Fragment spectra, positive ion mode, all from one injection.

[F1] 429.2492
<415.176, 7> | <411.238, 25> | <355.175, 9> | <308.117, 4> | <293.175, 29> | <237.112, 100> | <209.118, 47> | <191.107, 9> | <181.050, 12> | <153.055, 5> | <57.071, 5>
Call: Composition C22H37O8+; not identified further. Eluted at 11.6 min.
Peaks:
57.071 = C4H9+
153.055 = C8H9O3+
181.050 = C9H9O4+
191.107 = C12H15O2+
209.118 = C12H17O3+
237.112 = C13H17O4+ (C9H20O4 lost)
293.175 = C17H25O4+ (C5H12O4 lost)
411.238 = C22H35O7+ (H2O lost)

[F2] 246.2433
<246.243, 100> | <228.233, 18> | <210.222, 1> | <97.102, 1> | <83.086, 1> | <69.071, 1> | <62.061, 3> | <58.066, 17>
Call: Likely formula C14H31NO2 ([M+H]+, ion C14H32NO2+). Eluted at 10.4 min.
Ranked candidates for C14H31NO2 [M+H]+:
2-hydroxy-N,N-dimethyldodecan-1-amine oxide, CCCCCCCCCCC(O)C[N+](C)(C)[O-]: 0.21
something else: 0.79
Peaks:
58.066 = C3H8N+ (C11H24O2 lost)
62.061 = C2H8NO+ (C12H24O lost)
69.071 = C5H9+ (C9H23NO2 lost)
83.086 = C6H11+ (C8H21NO2 lost)
97.102 = C7H13+ (C7H19NO2 lost)
210.222 = C14H28N+ (2 H2O lost)
228.233 = C14H30NO+ (H2O lost)
246.243 = precursor

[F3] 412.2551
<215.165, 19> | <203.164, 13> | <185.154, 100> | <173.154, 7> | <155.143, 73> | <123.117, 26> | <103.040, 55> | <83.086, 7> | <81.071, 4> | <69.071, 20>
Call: Likely formula C18H34O9 ([M+NH4]+, ion C18H38NO9+). Eluted at 10.4 min.
Peaks:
69.071 = C5H9+
81.071 = C6H9+
83.086 = C6H11+
103.040 = C4H7O3+
123.117 = C9H15+
155.143 = C10H19O+
173.154 = C10H21O2+
185.154 = C11H21O2+
203.164 = C11H23O3+
215.165 = C12H23O3+ (C6H15NO6 lost)

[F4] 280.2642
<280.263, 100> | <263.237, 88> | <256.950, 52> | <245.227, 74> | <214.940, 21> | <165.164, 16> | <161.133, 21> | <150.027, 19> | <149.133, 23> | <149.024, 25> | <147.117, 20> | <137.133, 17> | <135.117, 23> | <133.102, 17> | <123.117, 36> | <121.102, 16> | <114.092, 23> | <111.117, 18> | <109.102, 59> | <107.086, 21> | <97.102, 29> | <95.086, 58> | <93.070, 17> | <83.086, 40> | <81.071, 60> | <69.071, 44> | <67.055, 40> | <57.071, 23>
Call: Composition C18H34NO+; not identified further. Eluted at 11.0 min.
Peaks:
57.071 = C4H9+
67.055 = C5H7+
69.071 = C5H9+
81.071 = C6H9+ (C12H25NO lost)
83.086 = C6H11+ (C12H23NO lost)
93.070 = C7H9+ (C11H25NO lost)
95.086 = C7H11+ (C11H23NO lost)
97.102 = C7H13+ (C11H21NO lost)
107.086 = C8H11+ (C10H23NO lost)
109.102 = C8H13+ (C10H21NO lost)
111.117 = C8H15+ (C10H19NO lost)
114.092 = C6H12NO+ (C12H22 lost)
121.102 = C9H13+ (C9H21NO lost)
123.117 = C9H15+ (C9H19NO lost)
133.102 = C10H13+ (C8H21NO lost)
135.117 = C10H15+ (C8H19NO lost)
137.133 = C10H17+ (C8H17NO lost)
147.117 = C11H15+ (C7H19NO lost)
149.133 = C11H17+ (C7H17NO lost)
165.164 = C12H21+ (C6H13NO lost)
245.227 = C18H29+ (H2O + NH3 lost)
263.237 = C18H31O+ (NH3 lost)
280.263 = precursor

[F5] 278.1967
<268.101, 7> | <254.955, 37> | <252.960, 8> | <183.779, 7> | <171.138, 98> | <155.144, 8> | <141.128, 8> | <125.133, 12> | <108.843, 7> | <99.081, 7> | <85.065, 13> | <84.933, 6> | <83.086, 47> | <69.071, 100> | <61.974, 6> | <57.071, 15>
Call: Likely formula C13H24O5 ([M+NH4]+, ion C13H28NO5+). Eluted at 11.0 min.
Peaks:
57.071 = C4H9+
69.071 = C5H9+
83.086 = C6H11+ (C7H17NO5 lost)
85.065 = C5H9O+ (C8H19NO4 lost)
99.081 = C6H11O+ (C7H17NO4 lost)
125.133 = C9H17+ (C4H11NO5 lost)
141.128 = C9H17O+ (C4H11NO4 lost)
155.144 = C10H19O+ (C3H9NO4 lost)
171.138 = C10H19O2+ (C3H9NO3 lost)

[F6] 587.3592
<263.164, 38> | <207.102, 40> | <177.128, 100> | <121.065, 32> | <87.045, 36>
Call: C34H50O8, [M+H]+, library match (level 2). SMILES Cc1cc(CCC(=O)OCCOCCOCCOC(=O)CCc2cc(C)c(O)c(C(C)(C)C)c2)cc(C(C)(C)C)c1O. Eluted at 10.7 min.
Peaks:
87.045 = C4H7O2+
121.065 = C8H9O+
177.128 = C12H17O+
207.102 = C12H15O3+
263.164 = C16H23O3+

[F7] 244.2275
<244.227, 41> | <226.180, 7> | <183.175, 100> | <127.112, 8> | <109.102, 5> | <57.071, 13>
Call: Composition C14H30NO2+; not identified further. Eluted at 11.2 min.
Peaks:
57.071 = C4H9+ (C10H21NO2 lost)
109.102 = C8H13+ (C6H17NO2 lost)
127.112 = C8H15O+ (C6H15NO lost)
183.175 = C12H23O+ (C2H7NO lost)
244.227 = precursor

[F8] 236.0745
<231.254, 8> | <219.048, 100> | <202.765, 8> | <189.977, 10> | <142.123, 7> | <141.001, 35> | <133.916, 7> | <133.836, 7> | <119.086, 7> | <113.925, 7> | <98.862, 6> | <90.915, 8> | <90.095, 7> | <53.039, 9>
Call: Composition C12H14NO2S+; not identified further. Eluted at 10.8 min.
Peaks:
53.039 = C4H5+ (C8H9NO2S lost)
119.086 = C9H11+ (C3H3NO2S lost)
141.001 = C6H5O2S+ (C6H9N lost)
219.048 = C12H11O2S+ (NH3 lost)

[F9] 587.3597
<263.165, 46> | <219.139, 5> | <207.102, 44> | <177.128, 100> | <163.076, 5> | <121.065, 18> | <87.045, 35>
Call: [M+H]+ of C34H50O8; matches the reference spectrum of Cc1cc(CCC(=O)OCCOCCOCCOC(=O)CCc2cc(C)c(O)c(C(C)(C)C)c2)cc(C(C)(C)C)c1O. Isomers are not excluded. Eluted at 11.0 min.
Peaks:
87.045 = C4H7O2+
121.065 = C8H9O+
163.076 = C10H11O2+
177.128 = C12H17O+
207.102 = C12H15O3+
219.139 = C14H19O2+
263.165 = C16H23O3+

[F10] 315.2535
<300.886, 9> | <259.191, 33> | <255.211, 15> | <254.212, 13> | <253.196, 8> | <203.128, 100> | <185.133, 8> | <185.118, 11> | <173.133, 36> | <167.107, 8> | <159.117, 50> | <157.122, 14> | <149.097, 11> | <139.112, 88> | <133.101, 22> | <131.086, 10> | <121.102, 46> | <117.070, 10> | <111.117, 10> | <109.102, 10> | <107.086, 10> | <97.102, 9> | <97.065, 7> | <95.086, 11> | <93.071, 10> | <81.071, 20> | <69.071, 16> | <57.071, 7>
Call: Tentative: Dibutyl sebacate (C18H34O4, [M+H]+), CCCCOC(=O)CCCCCCCCC(=O)OCCCC, or a close isomer. Class: Lipids and lipid-like molecules > Fatty Acyls. Eluted at 11.1 min.
Peaks:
57.071 = C4H9+
69.071 = C5H9+
81.071 = C6H9+
93.071 = C7H9+
95.086 = C7H11+
97.065 = C6H9O+
97.102 = C7H13+
107.086 = C8H11+
111.117 = C8H15+
121.102 = C9H13+ (C9H22O4 lost)
131.086 = C10H11+ (C8H24O4 lost)
139.112 = C9H15O+ (C9H20O3 lost)
149.097 = C10H13O+ (C8H22O3 lost)
157.122 = C9H17O2+ (C9H18O2 lost)
167.107 = C10H15O2+ (C8H20O2 lost)
185.118 = C10H17O3+ (C8H18O lost)
203.128 = C10H19O4+ (C8H16 lost)
259.191 = C14H27O4+ (C4H8 lost)

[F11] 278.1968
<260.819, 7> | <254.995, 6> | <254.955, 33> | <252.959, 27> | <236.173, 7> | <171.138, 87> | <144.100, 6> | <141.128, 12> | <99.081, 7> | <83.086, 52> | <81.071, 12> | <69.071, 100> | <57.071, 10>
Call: Likely formula C13H24O5 ([M+NH4]+, ion C13H28NO5+). Eluted at 10.7 min.
Peaks:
57.071 = C4H9+
69.071 = C5H9+
81.071 = C6H9+ (C7H19NO5 lost)
83.086 = C6H11+ (C7H17NO5 lost)
99.081 = C6H11O+ (C7H17NO4 lost)
141.128 = C9H17O+ (C4H11NO4 lost)
171.138 = C10H19O2+ (C3H9NO3 lost)

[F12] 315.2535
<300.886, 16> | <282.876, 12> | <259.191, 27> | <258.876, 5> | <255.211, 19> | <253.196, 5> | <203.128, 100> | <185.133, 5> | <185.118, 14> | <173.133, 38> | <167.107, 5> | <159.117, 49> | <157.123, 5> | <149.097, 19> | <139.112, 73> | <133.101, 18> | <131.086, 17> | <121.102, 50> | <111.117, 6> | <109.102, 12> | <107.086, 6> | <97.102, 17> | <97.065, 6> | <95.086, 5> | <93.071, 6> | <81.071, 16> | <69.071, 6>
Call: Tentative: Dibutyl sebacate (C18H34O4, [M+H]+), CCCCOC(=O)CCCCCCCCC(=O)OCCCC, or a close isomer. Compound class: Lipids and lipid-like molecules > Fatty Acyls. Eluted at 10.8 min.
Peaks:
69.071 = C5H9+
81.071 = C6H9+
93.071 = C7H9+
95.086 = C7H11+
97.065 = C6H9O+
97.102 = C7H13+
107.086 = C8H11+
111.117 = C8H15+
121.102 = C9H13+ (C9H22O4 lost)
131.086 = C10H11+ (C8H24O4 lost)
139.112 = C9H15O+ (C9H20O3 lost)
149.097 = C10H13O+ (C8H22O3 lost)
157.123 = C9H17O2+ (C9H18O2 lost)
167.107 = C10H15O2+ (C8H20O2 lost)
185.118 = C10H17O3+ (C8H18O lost)
203.128 = C10H19O4+ (C8H16 lost)
259.191 = C14H27O4+ (C4H8 lost)

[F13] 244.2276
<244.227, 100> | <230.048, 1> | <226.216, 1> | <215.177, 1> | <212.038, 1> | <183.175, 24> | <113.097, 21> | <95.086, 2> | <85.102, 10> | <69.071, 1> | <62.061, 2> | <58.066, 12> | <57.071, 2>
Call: Likely formula C14H29NO2 ([M+H]+, ion C14H30NO2+). Eluted at 10.5 min.
Ranked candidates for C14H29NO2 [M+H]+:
CCCCCCC(=O)CCCCCNCCO (in silico): 0.12
something else: 0.88
Peaks:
57.071 = C4H9+ (C10H21NO2 lost)
58.066 = C3H8N+ (C11H22O2 lost)
62.061 = C2H8NO+ (C12H22O lost)
69.071 = C5H9+ (C9H21NO2 lost)
85.102 = C6H13+ (C8H17NO2 lost)
95.086 = C7H11+ (C7H19NO2 lost)
113.097 = C7H13O+ (C7H17NO lost)
183.175 = C12H23O+ (C2H7NO lost)
244.227 = precursor

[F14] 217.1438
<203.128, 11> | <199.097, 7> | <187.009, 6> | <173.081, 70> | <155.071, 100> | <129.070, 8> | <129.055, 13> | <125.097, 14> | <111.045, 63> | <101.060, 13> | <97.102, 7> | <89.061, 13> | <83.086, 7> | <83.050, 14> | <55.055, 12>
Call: Likely formula C11H20O4 ([M+H]+, ion C11H21O4+). Eluted at 11.4 min.
Peaks:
55.055 = C4H7+ (C7H14O4 lost)
83.050 = C5H7O+ (C6H14O3 lost)
83.086 = C6H11+ (C5H10O4 lost)
89.061 = C4H9O2+ (C7H12O2 lost)
97.102 = C7H13+ (C4H8O4 lost)
101.060 = C5H9O2+ (C6H12O2 lost)
111.045 = C6H7O2+ (C5H14O2 lost)
125.097 = C8H13O+ (C3H8O3 lost)
129.055 = C6H9O3+ (C5H12O lost)
129.070 = C10H9+ (CH12O4 lost)
155.071 = C8H11O3+ (C3H10O lost)
173.081 = C8H13O4+ (C3H8 lost)
203.128 = C10H19O4+ (CH2 lost)

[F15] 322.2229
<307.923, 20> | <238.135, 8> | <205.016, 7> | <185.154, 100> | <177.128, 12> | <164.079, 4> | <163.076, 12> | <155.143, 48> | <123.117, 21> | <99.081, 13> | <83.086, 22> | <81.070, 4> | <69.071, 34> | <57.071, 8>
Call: Likely formula C15H28O6 ([M+NH4]+, ion C15H32NO6+). Eluted at 11.3 min.
Ranked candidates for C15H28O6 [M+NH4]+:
9-(acetyloxymethoxy)nonoxymethyl acetate, CC(=O)OCOCCCCCCCCCOCOC(C)=O: 0.15
something else: 0.85
Peaks:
57.071 = C4H9+
69.071 = C5H9+
81.070 = C6H9+
83.086 = C6H11+
99.081 = C6H11O+
123.117 = C9H15+ (C6H17NO6 lost)
155.143 = C10H19O+ (C5H13NO5 lost)
163.076 = C10H11O2+ (C5H21NO4 lost)
177.128 = C12H17O+ (C3H15NO5 lost)
185.154 = C11H21O2+ (C4H11NO4 lost)

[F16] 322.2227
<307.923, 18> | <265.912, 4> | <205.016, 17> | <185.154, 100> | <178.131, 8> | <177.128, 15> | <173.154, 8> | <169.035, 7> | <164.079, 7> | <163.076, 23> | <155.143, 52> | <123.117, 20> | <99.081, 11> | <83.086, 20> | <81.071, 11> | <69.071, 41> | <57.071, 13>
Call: Likely formula C15H28O6 ([M+NH4]+, ion C15H32NO6+). Eluted at 11.7 min.
Ranked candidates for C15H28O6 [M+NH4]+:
9-(acetyloxymethoxy)nonoxymethyl acetate, CC(=O)OCOCCCCCCCCCOCOC(C)=O: 0.15
something else: 0.85
Peaks:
57.071 = C4H9+
69.071 = C5H9+
81.071 = C6H9+
83.086 = C6H11+
99.081 = C6H11O+
123.117 = C9H15+ (C6H17NO6 lost)
155.143 = C10H19O+ (C5H13NO5 lost)
163.076 = C10H11O2+ (C5H21NO4 lost)
173.154 = C10H21O2+ (C5H11NO4 lost)
177.128 = C12H17O+ (C3H15NO5 lost)
185.154 = C11H21O2+ (C4H11NO4 lost)

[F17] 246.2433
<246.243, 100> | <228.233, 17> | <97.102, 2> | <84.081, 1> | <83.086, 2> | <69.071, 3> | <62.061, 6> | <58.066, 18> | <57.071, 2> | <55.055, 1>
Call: Likely formula C14H31NO2 ([M+H]+, ion C14H32NO2+). Eluted at 10.7 min.
Ranked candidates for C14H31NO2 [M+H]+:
2-hydroxy-N,N-dimethyldodecan-1-amine oxide, CCCCCCCCCCC(O)C[N+](C)(C)[O-]: 0.21
something else: 0.79
Peaks:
55.055 = C4H7+ (C10H25NO2 lost)
57.071 = C4H9+ (C10H23NO2 lost)
58.066 = C3H8N+ (C11H24O2 lost)
62.061 = C2H8NO+ (C12H24O lost)
69.071 = C5H9+ (C9H23NO2 lost)
83.086 = C6H11+ (C8H21NO2 lost)
84.081 = C5H10N+ (C9H22O2 lost)
97.102 = C7H13+ (C7H19NO2 lost)
228.233 = C14H30NO+ (H2O lost)
246.243 = precursor

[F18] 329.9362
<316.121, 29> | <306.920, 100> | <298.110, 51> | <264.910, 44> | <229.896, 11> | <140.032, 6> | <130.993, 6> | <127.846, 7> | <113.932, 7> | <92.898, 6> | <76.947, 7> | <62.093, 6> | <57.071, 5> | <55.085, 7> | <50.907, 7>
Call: Not annotated. Eluted at 11.3 min.

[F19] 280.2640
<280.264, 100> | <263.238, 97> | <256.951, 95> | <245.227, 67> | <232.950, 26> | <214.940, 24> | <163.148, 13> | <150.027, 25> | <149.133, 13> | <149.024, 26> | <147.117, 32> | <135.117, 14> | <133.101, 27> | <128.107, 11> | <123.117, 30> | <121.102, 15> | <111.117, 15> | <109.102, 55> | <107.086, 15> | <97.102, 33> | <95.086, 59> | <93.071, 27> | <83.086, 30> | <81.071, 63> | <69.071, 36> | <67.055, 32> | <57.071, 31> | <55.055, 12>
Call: Composition C18H34NO+; not identified further. Eluted at 10.6 min.
Peaks:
55.055 = C4H7+
57.071 = C4H9+
67.055 = C5H7+
69.071 = C5H9+
81.071 = C6H9+ (C12H25NO lost)
83.086 = C6H11+ (C12H23NO lost)
93.071 = C7H9+ (C11H25NO lost)
95.086 = C7H11+ (C11H23NO lost)
97.102 = C7H13+ (C11H21NO lost)
107.086 = C8H11+ (C10H23NO lost)
109.102 = C8H13+ (C10H21NO lost)
111.117 = C8H15+ (C10H19NO lost)
121.102 = C9H13+ (C9H21NO lost)
123.117 = C9H15+ (C9H19NO lost)
128.107 = C7H14NO+ (C11H20 lost)
133.101 = C10H13+ (C8H21NO lost)
135.117 = C10H15+ (C8H19NO lost)
147.117 = C11H15+ (C7H19NO lost)
149.133 = C11H17+ (C7H17NO lost)
163.148 = C12H19+ (C6H15NO lost)
245.227 = C18H29+ (H2O + NH3 lost)
263.238 = C18H31O+ (NH3 lost)
280.264 = precursor

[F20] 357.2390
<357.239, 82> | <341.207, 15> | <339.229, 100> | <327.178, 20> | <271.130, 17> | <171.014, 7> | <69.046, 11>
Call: Best formula C18H32N2O5 as [M+H]+; not identified further. Eluted at 11.6 min.
Peaks:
69.046 = C3H5N2+
271.130 = C12H19N2O5+ (C6H14 lost)
339.229 = C18H31N2O4+ (H2O lost)
341.207 = C17H29N2O5+ (CH4 lost)
357.239 = precursor

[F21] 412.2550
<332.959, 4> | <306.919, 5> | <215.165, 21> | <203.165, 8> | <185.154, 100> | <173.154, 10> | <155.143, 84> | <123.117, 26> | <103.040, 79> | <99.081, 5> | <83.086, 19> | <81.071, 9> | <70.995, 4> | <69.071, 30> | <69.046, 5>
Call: Likely formula C18H34O9 ([M+NH4]+, ion C18H38NO9+). Eluted at 10.0 min.
Peaks:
69.071 = C5H9+
81.071 = C6H9+
83.086 = C6H11+
99.081 = C6H11O+
103.040 = C4H7O3+
123.117 = C9H15+
155.143 = C10H19O+
173.154 = C10H21O2+
185.154 = C11H21O2+
203.165 = C11H23O3+
215.165 = C12H23O3+ (C6H15NO6 lost)

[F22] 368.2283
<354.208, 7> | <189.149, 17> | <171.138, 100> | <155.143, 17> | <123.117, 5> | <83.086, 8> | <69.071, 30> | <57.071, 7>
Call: Likely formula C16H30O8 ([M+NH4]+, ion C16H34NO8+). Eluted at 11.5 min.
Peaks:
57.071 = C4H9+
69.071 = C5H9+
83.086 = C6H11+
123.117 = C9H15+
155.143 = C10H19O+
171.138 = C10H19O2+ (C6H15NO6 lost)
189.149 = C10H21O3+ (C6H13NO5 lost)

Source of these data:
MS platform: Q Exactive
Run type: blank
Project: Tiny Earth JGI strains Batch 1
